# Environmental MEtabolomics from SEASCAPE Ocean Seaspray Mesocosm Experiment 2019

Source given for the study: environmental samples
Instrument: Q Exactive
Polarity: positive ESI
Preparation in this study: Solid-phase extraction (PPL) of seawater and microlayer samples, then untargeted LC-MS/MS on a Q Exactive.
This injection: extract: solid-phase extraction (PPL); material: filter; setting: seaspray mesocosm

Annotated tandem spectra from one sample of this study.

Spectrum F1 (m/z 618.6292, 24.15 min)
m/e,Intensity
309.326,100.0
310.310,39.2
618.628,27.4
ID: Fragment formulas: 310.310 C20H40NO+, 309.326 C20H41N2+. Composition C40H80N3O+; not identified further. Class: Fatty Acyls. Confidence 1.00.
Structure candidates, most likely first: CCCCCCCCCCCCCCCCCC(=O)NCCN1CCN=C1CCCCCCCCCCCCCCCCC as [M+H]+: 0.18; CCCCCCCCCCCCCCCCCC(=O)NCC[N+]1(CC)CCN=C1CCCCCCCCCCCCCCC as [M]+ (in silico): 0.13; none of these: 0.69

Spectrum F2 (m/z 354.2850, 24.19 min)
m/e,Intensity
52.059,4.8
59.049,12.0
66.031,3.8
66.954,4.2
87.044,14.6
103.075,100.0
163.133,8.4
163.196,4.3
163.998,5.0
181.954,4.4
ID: Likely formula C17H36O6 ([M+NH4]+, ion C17H40NO6+). Class: Organooxygen compounds. Confidence 0.91.
Structure candidates for C17H36O6 [M+NH4]+, most likely first: CCCCOCCOCCOCOCCOCCOCCCC: 0.42; none of these: 0.58

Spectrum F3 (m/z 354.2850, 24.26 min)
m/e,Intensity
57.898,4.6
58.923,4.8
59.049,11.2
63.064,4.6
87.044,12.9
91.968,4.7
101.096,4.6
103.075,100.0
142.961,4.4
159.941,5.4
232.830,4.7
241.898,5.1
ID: Likely formula C17H36O6 ([M+NH4]+, ion C17H40NO6+). Class: Organooxygen compounds. Confidence 0.90.
Structure candidates for C17H36O6 [M+NH4]+, most likely first: CCCCOCCOCCOCOCCOCCOCCCC: 0.42; none of these: 0.58

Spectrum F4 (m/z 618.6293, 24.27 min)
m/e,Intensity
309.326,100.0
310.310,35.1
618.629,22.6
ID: Peaks explained: 310.310 C20H40NO+, 309.326 C20H41N2+. Composition C40H80N3O+; not identified further. Class: Fatty Acyls. Confidence 0.99.

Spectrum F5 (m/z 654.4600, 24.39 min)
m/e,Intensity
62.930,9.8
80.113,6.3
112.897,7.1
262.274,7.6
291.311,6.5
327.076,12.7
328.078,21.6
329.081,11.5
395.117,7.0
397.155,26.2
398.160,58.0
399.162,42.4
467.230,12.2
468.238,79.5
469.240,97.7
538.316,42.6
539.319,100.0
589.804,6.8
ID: No confident match or formula.

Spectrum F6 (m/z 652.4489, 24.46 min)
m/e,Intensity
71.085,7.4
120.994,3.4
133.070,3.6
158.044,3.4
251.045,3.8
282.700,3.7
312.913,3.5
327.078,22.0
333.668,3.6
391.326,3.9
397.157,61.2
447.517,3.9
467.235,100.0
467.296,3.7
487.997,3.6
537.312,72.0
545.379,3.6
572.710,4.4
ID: Not annotated.

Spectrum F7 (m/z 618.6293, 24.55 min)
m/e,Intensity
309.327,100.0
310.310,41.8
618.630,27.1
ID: Composition C40H80N3O+; not identified further. Class: Fatty Acyls. Confidence 0.99.

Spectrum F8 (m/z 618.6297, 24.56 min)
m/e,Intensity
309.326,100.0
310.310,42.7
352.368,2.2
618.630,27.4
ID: Peaks explained: 310.310 C20H40NO+, 309.326 C20H41N2+. Composition C40H80N3O+; not identified further. Class: Fatty Acyls. Confidence 0.99.

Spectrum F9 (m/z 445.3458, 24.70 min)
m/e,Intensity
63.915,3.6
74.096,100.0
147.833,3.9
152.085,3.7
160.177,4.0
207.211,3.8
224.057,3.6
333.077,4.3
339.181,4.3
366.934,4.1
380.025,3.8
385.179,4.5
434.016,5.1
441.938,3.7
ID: Unknown.

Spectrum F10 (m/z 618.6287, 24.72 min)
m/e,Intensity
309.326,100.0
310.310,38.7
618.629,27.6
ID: Fragment formulas: 310.310 C20H40NO+, 309.326 C20H41N2+. Composition C40H80N3O+; not identified further. Confidence 1.00.

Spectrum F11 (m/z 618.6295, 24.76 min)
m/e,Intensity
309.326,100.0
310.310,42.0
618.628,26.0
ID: Fragments: 310.310 C20H40NO+, 309.326 C20H41N2+. Composition C40H80N3O+; not identified further. Confidence 1.00.

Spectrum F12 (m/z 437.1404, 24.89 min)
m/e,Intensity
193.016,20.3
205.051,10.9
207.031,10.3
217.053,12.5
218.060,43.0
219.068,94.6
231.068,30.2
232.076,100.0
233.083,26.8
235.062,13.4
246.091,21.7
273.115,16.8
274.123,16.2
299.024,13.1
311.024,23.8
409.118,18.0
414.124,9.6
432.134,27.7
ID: No confident match or formula.

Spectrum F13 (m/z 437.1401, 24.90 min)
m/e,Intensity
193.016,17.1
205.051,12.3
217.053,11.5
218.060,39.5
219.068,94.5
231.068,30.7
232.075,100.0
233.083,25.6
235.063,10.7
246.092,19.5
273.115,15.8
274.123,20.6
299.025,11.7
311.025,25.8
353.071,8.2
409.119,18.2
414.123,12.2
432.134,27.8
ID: No annotation.

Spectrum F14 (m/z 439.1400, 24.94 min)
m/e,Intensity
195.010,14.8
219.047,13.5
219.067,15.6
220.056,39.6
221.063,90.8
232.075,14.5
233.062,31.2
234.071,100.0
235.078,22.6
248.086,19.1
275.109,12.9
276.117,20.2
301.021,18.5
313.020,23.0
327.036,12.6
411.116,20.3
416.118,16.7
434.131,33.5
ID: Unknown.

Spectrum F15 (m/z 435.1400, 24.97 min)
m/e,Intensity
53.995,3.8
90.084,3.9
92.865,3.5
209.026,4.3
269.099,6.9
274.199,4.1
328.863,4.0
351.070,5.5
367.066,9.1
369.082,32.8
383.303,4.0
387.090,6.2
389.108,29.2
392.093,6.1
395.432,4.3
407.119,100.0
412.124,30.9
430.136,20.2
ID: Unassigned.

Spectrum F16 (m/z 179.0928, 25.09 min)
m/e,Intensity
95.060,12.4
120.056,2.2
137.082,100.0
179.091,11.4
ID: Assigned ions: 137.082 C6H9N4+, 95.060 C5H7N2+. Composition C8H11N4O+; not identified further. Confidence 1.00.

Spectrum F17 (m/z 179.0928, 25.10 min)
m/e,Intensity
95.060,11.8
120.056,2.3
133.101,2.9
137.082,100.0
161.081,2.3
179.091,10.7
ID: Main product ions: 137.082 C6H9N4+, 95.060 C5H7N2+. Composition C8H11N4O+; not identified further. Confidence 1.00.

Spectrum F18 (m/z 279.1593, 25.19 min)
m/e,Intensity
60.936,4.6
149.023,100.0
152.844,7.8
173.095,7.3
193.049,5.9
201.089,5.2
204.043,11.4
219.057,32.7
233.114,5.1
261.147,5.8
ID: Fragment formulas: 193.049 C10H9O4+, 173.095 C12H13O+, 149.023 C8H5O3+. Likely formula C16H22O4 ([M+H]+, ion C16H23O4+). Confidence 0.95.
Structure candidates for C16H22O4 [M+H]+, most likely first: Octyl hydrogen phthalate, CCCCCCCCOC(=O)c1ccccc1C(=O)O: 0.20; Dibutyl phthalate, CCCCOC(=O)c1ccccc1C(=O)OCCCC: 0.05; Diisobutyl phthalate, CC(C)COC(=O)c1ccccc1C(=O)OCC(C)C: 0.05; none of these: 0.70

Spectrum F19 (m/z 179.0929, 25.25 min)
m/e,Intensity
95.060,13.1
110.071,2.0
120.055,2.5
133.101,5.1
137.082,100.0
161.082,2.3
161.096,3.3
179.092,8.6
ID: Fragments: 137.082 C6H9N4+, 95.060 C5H7N2+. Composition C8H11N4O+; not identified further. Confidence 1.00.

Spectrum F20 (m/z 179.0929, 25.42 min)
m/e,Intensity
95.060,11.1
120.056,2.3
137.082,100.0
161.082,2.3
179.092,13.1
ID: Fragment formulas: 137.082 C6H9N4+, 95.060 C5H7N2+. Composition C8H11N4O+; not identified further. Confidence 1.00.

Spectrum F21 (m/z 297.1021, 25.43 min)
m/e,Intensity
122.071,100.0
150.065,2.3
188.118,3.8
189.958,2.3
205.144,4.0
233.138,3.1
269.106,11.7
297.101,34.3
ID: Fragment formulas: 269.106 C11H17N4O2S+, 122.071 C6H8N3+. Composition C12H17N4O3S+; not identified further. Class: Diazines. Confidence 0.98.

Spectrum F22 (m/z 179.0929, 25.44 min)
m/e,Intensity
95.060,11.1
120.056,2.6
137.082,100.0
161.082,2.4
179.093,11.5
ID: Fragment formulas: 137.082 C6H9N4+, 95.060 C5H7N2+. Composition C8H11N4O+; not identified further. Confidence 1.00.

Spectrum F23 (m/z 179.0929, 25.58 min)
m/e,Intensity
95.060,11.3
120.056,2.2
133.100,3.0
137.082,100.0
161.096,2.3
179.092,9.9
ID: Main product ions: 137.082 C6H9N4+, 95.060 C5H7N2+. Composition C8H11N4O+; not identified further. Confidence 1.00.

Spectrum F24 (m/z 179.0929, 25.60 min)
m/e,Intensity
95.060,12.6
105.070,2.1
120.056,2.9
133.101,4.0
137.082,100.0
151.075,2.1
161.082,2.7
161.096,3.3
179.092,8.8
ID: Main product ions: 137.082 C6H9N4+, 95.060 C5H7N2+. Composition C8H11N4O+; not identified further. Confidence 1.00.

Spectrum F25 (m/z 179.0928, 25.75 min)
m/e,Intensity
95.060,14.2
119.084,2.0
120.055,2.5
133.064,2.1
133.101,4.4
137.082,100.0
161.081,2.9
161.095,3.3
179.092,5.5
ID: Main product ions: 137.082 C6H9N4+, 95.060 C5H7N2+. Likely formula C8H10N4O ([M+H]+, ion C8H11N4O+). Confidence 0.90.

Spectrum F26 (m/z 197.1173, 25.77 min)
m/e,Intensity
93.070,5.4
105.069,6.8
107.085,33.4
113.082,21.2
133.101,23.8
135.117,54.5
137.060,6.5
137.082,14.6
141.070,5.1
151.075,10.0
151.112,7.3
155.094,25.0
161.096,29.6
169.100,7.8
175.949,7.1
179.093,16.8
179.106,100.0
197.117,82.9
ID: Fragments: 179.106 C11H15O2+, 161.096 C11H13O+, 151.075 C9H11O2+, 135.117 C10H15+, 133.101 C10H13+, 107.085 C8H11+. Tentative: Loliolide (C11H16O3, [M+H]+), CC1(C)CC(O)CC2(C)OC(=O)C=C12, or a close isomer. Class: Organoheterocyclic compounds > Benzofurans.

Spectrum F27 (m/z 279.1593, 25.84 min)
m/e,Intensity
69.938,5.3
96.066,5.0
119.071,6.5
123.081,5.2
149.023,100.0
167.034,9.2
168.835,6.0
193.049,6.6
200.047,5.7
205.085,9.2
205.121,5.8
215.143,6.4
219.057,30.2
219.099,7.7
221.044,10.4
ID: Fragment formulas: 205.085 C12H13O3+, 167.034 C8H7O4+, 149.023 C8H5O3+. Likely formula C16H22O4 ([M+H]+, ion C16H23O4+). Class: Benzene and substituted derivatives. Confidence 0.93.
Structure candidates for C16H22O4 [M+H]+, most likely first: Dibutyl phthalate, CCCCOC(=O)c1ccccc1C(=O)OCCCC: 0.21; Diisobutyl phthalate, CC(C)COC(=O)c1ccccc1C(=O)OCC(C)C: 0.05; 2-O-butan-2-yl 1-O-butyl benzene-1,2-dicarboxylate, CCCCOC(=O)c1ccccc1C(=O)OC(C)CC: 0.04; Octyl hydrogen phthalate, CCCCCCCCOC(=O)c1ccccc1C(=O)O: 0.03; none of these: 0.67

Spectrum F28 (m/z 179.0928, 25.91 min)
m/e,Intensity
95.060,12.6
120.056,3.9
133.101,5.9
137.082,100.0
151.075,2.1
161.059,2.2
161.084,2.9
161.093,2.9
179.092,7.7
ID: Assigned ions: 137.082 C6H9N4+, 95.060 C5H7N2+. Likely formula C8H10N4O ([M+H]+, ion C8H11N4O+). Confidence 0.90.

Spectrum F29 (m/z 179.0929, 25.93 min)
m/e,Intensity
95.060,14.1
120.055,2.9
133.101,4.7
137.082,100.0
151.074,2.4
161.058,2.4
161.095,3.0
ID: Main product ions: 137.082 C6H9N4+, 95.060 C5H7N2+. Likely formula C8H10N4O ([M+H]+, ion C8H11N4O+). Confidence 0.90.
